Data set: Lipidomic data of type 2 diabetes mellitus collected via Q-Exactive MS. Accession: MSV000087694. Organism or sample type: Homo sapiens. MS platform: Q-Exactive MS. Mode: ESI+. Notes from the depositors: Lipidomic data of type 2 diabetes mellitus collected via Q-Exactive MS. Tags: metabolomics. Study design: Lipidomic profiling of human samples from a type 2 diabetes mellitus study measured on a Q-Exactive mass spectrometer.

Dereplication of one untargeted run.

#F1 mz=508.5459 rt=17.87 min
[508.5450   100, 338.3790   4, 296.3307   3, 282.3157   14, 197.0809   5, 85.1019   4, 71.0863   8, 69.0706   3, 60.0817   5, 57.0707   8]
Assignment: Composition C34H70NO+; not identified further. (p = 0.91).
Fragment ions: 57.0707: C4H9+; 60.0817: C3H10N+; 69.0706: C5H9+; 71.0863: C5H11+; 85.1019: C6H13+; 282.3157: C19H40N+; 338.3790: C23H48N+; 508.5450: precursor

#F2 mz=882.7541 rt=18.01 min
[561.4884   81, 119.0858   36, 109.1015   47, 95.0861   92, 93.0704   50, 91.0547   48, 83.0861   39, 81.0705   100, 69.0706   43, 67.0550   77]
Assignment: Composition C56H100NO6+; not identified further. Likely class: Glycerolipids. (p = 0.99).
Fragment ions: 67.0550: C5H7+; 69.0706: C5H9+; 81.0705: C6H9+; 83.0861: C6H11+; 91.0547: C7H7+; 93.0704: C7H9+; 95.0861: C7H11+; 109.1015: C8H13+; 119.0858: C9H11+; 561.4884: C36H65O4+

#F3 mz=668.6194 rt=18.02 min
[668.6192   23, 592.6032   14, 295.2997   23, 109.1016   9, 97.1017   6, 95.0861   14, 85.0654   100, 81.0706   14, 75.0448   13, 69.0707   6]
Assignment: Tentative composition C41H82NO5+. (p = 0.86).
Fragment ions: 69.0707: C5H9+; 75.0448: C3H7O2+; 81.0706: C6H9+; 85.0654: C5H9O+; 95.0861: C7H11+; 97.1017: C7H13+; 109.1016: C8H13+; 295.2997: C20H39O+; 592.6032: C39H78NO2+ (C2H4O3 lost); 668.6192: precursor

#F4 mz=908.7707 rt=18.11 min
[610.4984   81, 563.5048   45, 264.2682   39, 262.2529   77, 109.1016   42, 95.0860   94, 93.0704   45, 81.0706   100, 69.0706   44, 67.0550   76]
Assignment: Composition C58H102NO6+; not identified further. Likely class: Glycerolipids. (p = 1.00).
Fragment ions: 67.0550: C5H7+; 69.0706: C5H9+; 81.0706: C6H9+; 93.0704: C7H9+; 95.0860: C7H11+; 109.1016: C8H13+; 563.5048: C36H67O4+; 610.4984: C40H66O4+•

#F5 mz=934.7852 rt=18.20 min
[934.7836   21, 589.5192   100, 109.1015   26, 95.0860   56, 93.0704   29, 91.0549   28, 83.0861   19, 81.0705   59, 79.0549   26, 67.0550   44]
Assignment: Ion C60H104NO6+, likely [M+NH4]+ of C60H100O6; structure open. Likely class: Glycerolipids. (p = 0.98).
Fragment ions: 67.0550: C5H7+; 79.0549: C6H7+; 81.0705: C6H9+; 83.0861: C6H11+; 91.0549: C7H7+; 93.0704: C7H9+; 95.0860: C7H11+; 109.1015: C8H13+; 589.5192: C38H69O4+; 934.7836: precursor

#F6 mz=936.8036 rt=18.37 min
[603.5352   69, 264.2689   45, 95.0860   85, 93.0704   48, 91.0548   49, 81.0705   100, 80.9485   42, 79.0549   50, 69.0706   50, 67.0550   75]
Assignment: Composition C60H106NO6+; not identified further. Likely class: Glycerolipids. (p = 1.00).
Fragment ions: 67.0550: C5H7+; 69.0706: C5H9+; 79.0549: C6H7+; 81.0705: C6H9+; 91.0548: C7H7+; 93.0704: C7H9+; 95.0860: C7H11+; 264.2689: C18H34N+; 603.5352: C39H71O4+

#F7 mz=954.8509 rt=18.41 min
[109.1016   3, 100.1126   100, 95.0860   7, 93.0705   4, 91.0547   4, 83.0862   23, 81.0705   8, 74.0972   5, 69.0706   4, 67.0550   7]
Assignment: Composition C61H112NO6+; not identified further. Likely class: Glycerolipids. (p = 0.97).
Fragment ions: 67.0550: C5H7+; 81.0705: C6H9+; 83.0862: C6H11+; 95.0860: C7H11+

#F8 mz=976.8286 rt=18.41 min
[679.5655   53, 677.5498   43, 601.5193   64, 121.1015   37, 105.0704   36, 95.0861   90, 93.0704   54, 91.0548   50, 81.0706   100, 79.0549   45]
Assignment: Ion C63H110NO6+, likely [M+NH4]+ of C63H106O6; structure open. Likely class: Glycerolipids. (p = 0.98).
Fragment ions: 79.0549: C6H7+; 81.0706: C6H9+; 91.0548: C7H7+; 93.0704: C7H9+; 95.0861: C7H11+; 105.0704: C8H9+; 121.1015: C9H13+; 601.5193: C39H69O4+

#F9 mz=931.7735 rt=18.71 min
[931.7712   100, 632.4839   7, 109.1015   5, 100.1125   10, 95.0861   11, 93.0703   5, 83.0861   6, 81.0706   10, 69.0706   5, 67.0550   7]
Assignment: Tentative composition C59H104NaO6+.
Fragment ions: 67.0550: C5H7+; 69.0706: C5H9+; 81.0706: C6H9+; 83.0861: C6H11+; 93.0703: C7H9+; 95.0861: C7H11+; 109.1015: C8H13+; 931.7712: precursor

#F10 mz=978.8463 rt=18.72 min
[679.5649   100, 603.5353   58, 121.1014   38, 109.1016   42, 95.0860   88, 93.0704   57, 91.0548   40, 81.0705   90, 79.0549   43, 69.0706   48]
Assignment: Level 3: TG 60:7 | C63H108O6 | [M+NH4]+.
Fragment ions: 69.0706: C5H9+; 79.0549: C6H7+; 81.0705: C6H9+; 91.0548: C7H7+; 93.0704: C7H9+; 95.0860: C7H11+; 109.1016: C8H13+; 121.1014: C9H13+; 603.5353: C39H71O4+

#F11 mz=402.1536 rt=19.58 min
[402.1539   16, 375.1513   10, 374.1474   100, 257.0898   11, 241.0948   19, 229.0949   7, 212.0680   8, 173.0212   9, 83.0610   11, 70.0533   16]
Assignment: Not annotated.

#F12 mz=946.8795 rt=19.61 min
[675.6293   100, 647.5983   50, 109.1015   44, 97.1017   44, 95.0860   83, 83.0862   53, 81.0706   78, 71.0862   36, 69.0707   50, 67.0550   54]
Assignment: Composition C60H116NO6+; not identified further. Likely class: Glycerolipids. (p = 0.98).
Fragment ions: 67.0550: C5H7+; 69.0707: C5H9+; 71.0862: C5H11+; 81.0706: C6H9+; 83.0862: C6H11+; 95.0860: C7H11+; 97.1017: C7H13+; 109.1015: C8H13+; 647.5983: C42H79O4+; 675.6293: C44H83O4+

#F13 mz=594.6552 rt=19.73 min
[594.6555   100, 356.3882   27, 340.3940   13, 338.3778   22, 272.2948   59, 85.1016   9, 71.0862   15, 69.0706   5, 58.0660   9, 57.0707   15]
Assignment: Composition C40H84NO+; not identified further. (p = 0.93).
Fragment ions: 57.0707: C4H9+; 58.0660: C3H8N+; 69.0706: C5H9+; 71.0862: C5H11+; 85.1016: C6H13+; 272.2948: C17H38NO+; 340.3940: C23H50N+; 594.6555: precursor
